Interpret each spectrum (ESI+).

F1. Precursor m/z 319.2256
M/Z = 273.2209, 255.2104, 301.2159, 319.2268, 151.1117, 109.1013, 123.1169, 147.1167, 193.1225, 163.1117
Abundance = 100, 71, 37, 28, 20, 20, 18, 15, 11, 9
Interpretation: Level 3: related to the [M+H-H2O]+ ion of 7-hydroxy-1,4a-dimethyl-9-oxo-7-propan-2-yl-2,3,4,4b,5,6,10,10a-octahydrophenanthrene-1-carboxylic acid, CC(C)C1(O)C=C2C(=O)CC3C(C)(C(=O)O)CCCC3(C)C2CC1, with +H2 (+2.0157 Da). Ion formula C20H31O3+. The scaffold is a hypothesis. RT = 5.9 min.
Peak formulas, by exact mass: 109.1013: C8H13+; 123.1169: C9H15+; 147.1167: C11H15+; 151.1117: C10H15O+; 163.1117: C11H15O+; 255.2104: C19H27+ (CH2O2 + H2O lost); 273.2209: C19H29O+ (CH2O2 lost); 301.2159: C20H29O2+ (H2O lost); 319.2268: C20H31O3+ (precursor)

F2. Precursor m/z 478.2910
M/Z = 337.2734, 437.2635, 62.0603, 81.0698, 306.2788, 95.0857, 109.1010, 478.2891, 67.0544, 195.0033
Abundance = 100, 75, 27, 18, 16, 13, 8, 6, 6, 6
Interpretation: The ion is C23H45NO7P+. Likely class: Glycerophospholipids. RT = 6.7 min.
Peak formulas, by exact mass: 62.0603: C2H8NO+; 67.0544: C5H7+; 81.0698: C6H9+; 95.0857: C7H11+; 109.1010: C8H13+; 306.2788: C20H36NO+; 337.2734: C21H37O3+; 478.2891: C23H45NO7P+ (precursor)

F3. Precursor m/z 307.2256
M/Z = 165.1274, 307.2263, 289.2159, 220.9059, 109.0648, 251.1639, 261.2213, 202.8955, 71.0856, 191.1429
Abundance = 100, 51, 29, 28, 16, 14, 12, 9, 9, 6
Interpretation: The ion is C19H31O3+. RT = 6.8 min.
Peak formulas, by exact mass: 71.0856: C5H11+; 109.0648: C7H9O+; 165.1274: C11H17O+; 191.1429: C13H19O+; 251.1639: C15H23O3+ (C4H8 lost); 261.2213: C18H29O+ (CH2O2 lost); 289.2159: C19H29O2+ (H2O lost); 307.2263: C19H31O3+ (precursor)

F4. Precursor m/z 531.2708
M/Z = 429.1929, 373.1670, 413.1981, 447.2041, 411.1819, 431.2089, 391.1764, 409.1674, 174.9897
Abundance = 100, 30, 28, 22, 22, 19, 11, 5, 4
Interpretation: Unknown. RT = 6.7 min

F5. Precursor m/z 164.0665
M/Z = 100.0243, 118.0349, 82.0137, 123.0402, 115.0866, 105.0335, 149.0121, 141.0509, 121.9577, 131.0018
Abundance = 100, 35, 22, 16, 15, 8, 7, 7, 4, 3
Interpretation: No confident match or formula. RT = 6.9 min

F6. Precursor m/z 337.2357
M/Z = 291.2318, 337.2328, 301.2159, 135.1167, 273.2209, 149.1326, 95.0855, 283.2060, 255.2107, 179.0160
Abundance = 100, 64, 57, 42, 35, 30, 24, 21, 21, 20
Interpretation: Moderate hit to Dihydroagathic acid, C=C1CCC2C(C)(C(=O)O)CCCC2(C)C1CCC(C)CC(=O)O; C20H32O4 as [M+H]+. The formula is firmer than the structure. RT = 6.3 min.
Peak formulas, by exact mass: 95.0855: C7H11+; 135.1167: C10H15+; 149.1326: C11H17+; 255.2107: C19H27+ (CH6O4 lost); 273.2209: C19H29O+ (CH2O2 + H2O lost); 291.2318: C19H31O2+ (CH2O2 lost); 301.2159: C20H29O2+ (2 H2O lost)

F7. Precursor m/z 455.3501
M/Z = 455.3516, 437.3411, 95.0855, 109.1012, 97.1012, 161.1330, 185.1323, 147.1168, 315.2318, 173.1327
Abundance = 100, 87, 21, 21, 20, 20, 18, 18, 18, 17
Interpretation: The ion is C30H47O3+. RT = 6.1 min.
Peak formulas, by exact mass: 95.0855: C7H11+; 97.1012: C7H13+; 109.1012: C8H13+; 147.1168: C11H15+; 161.1330: C12H17+; 173.1327: C13H17+; 185.1323: C14H17+; 315.2318: C21H31O2+; 437.3411: C30H45O2+ (H2O lost); 455.3516: C30H47O3+ (precursor)

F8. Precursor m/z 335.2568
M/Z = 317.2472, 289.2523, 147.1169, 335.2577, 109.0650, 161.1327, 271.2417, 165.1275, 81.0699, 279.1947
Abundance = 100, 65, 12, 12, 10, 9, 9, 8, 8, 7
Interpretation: Level 3: related to the [M+H-H2O]+ ion of Prostaglandin A1, CCCCCC(O)C=CC1C=CC(=O)C1CCCCCCC(=O)O, with +CH4 (+16.0313 Da). Ion formula C21H35O3+. Treat the relationship as a lead only. RT = 6.4 min.
Peak formulas, by exact mass: 81.0699: C6H9+; 109.0650: C7H9O+; 147.1169: C11H15+; 161.1327: C12H17+; 271.2417: C20H31+ (CH2O2 + H2O lost); 289.2523: C20H33O+ (CH2O2 lost); 317.2472: C21H33O2+ (H2O lost); 335.2577: C21H35O3+ (precursor)

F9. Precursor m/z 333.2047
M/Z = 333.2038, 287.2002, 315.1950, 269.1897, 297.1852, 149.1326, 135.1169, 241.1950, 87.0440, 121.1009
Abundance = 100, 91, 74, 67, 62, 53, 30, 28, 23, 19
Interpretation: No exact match. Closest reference: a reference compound, C=CC1(C)CC(O)C2(CCC3C(C)(C(=O)O)CCCC3(C)C2=O)C1 ([M+H]+ 335.2217), shifted by -2.0157 (-H2). Ion C20H29O4+, neutral C20H28O4. The formula is firmer than the structure. RT = 5.7 min.
Peak formulas, by exact mass: 121.1009: C9H13+; 135.1169: C10H15+; 149.1326: C11H17+; 241.1950: C18H25+ (C2H4O4 lost); 269.1897: C19H25O+ (CH2O2 + H2O lost); 287.2002: C19H27O2+ (CH2O2 lost); 297.1852: C20H25O2+ (2 H2O lost); 315.1950: C20H27O3+ (H2O lost); 333.2038: C20H29O4+ (precursor)

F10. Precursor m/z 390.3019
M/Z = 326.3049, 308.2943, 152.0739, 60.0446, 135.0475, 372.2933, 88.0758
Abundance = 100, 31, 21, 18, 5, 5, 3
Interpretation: Ion C21H44NO3S+, likely [M+H]+ of C21H43NO3S; structure open. RT = 7.5 min.
Peak formulas, by exact mass: 60.0446: C2H6NO+; 135.0475: C5H11O2S+; 152.0739: C5H14NO2S+; 308.2943: C20H38NO+ (CH6O2S lost); 326.3049: C20H40NO2+ (CH4OS lost); 372.2933: C21H42NO2S+ (H2O lost)
Possible structures for C21H43NO3S [M+H]+ (probability): CCCCCCCCCCCCCCCC(=O)NC(CO)CCS(C)=O (in silico) 20%; other 80%

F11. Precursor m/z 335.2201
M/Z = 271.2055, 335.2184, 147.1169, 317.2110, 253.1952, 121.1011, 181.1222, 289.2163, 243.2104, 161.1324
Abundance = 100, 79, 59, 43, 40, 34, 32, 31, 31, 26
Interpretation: [M+H]+ of C20H30O4; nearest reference C=CC1(C)CC(O)C2(CCC3C(C)(C(=O)O)CCCC3(C)C2=O)C1, or a close isomer. Belongs to Organic oxygen compounds / Organooxygen compounds. RT = 6.0 min.
Peak formulas, by exact mass: 121.1011: C9H13+; 147.1169: C11H15+; 161.1324: C12H17+; 243.2104: C18H27+ (C2H4O4 lost); 253.1952: C19H25+ (CH6O4 lost); 271.2055: C19H27O+ (CH2O2 + H2O lost); 289.2163: C19H29O2+ (CH2O2 lost); 317.2110: C20H29O3+ (H2O lost); 335.2184: C20H31O4+ (precursor)

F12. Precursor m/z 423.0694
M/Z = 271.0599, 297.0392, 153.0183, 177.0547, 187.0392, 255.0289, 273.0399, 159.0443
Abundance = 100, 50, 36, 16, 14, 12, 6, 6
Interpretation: Precursor ion composition C22H15O9+; no structure assigned. RT = 5.1 min.
Peak formulas, by exact mass: 153.0183: C7H5O4+; 159.0443: C10H7O2+; 177.0547: C10H9O3+; 187.0392: C11H7O3+; 271.0599: C15H11O5+; 273.0399: C14H9O6+; 297.0392: C16H9O6+

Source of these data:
Species: Mandrillus sphinx
Acquired on: Q Exactive
Study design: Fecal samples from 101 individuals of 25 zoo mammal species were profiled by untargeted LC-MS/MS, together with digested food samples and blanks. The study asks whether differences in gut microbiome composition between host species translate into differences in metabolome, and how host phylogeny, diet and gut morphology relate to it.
Method: LC-MS/MS, Q Exactive, DDA
Extract: 50% methanol
Material: feces
Project: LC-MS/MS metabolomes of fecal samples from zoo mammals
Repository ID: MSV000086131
